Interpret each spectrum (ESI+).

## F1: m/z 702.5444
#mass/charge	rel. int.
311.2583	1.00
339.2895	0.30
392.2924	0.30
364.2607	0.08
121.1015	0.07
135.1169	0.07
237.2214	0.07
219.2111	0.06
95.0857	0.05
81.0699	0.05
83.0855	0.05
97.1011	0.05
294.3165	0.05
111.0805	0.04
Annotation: Ion formula C39H77NO7P+; adduct and structure open. Confidence 0.98.
Annotated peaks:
- m/z 81.0699 C6H9+
- m/z 83.0855 C6H11+
- m/z 95.0857 C7H11+
- m/z 97.1011 C7H13+
- m/z 111.0805 C7H11O+
- m/z 121.1015 C9H13+
- m/z 135.1169 C10H15+
- m/z 219.2111 C16H27+
- m/z 237.2214 C16H29O+
- m/z 294.3165 C20H40N+
- m/z 311.2583 C19H35O3+
- m/z 339.2895 C21H39O3+
- m/z 364.2607 C18H39NO4P+
- m/z 392.2924 C20H43NO4P+

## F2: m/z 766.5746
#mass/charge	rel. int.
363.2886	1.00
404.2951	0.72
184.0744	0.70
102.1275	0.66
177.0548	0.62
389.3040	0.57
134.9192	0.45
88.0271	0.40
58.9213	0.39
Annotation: [M+H]+ of PC O-36:5, C44H80NO7P (rule-based lipid annotation).
Annotated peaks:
- m/z 102.1275 C6H16N+
- m/z 177.0548 C10H9O3+
- m/z 184.0744 C5H15NO4P+
- m/z 363.2886 C23H39O3+
- m/z 389.3040 C25H41O3+
- m/z 404.2951 C28H38NO+

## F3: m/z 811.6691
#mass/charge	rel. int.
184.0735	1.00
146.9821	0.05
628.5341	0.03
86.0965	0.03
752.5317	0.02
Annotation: [M+H]+ of SM 42:3;O2, C47H91N2O6P. Confidence 0.99.
Annotated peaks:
- m/z 184.0735 C5H15NO4P+

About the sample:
Source: Homo sapiens
Mass spectrometer: Thermo Q Exactive Orbitrap
Strain: LNCaP AI
Method: positive polarity, reversed-phase C18
Extract: butanol-methanol (1:1)
Material: LNCaP AI cells
This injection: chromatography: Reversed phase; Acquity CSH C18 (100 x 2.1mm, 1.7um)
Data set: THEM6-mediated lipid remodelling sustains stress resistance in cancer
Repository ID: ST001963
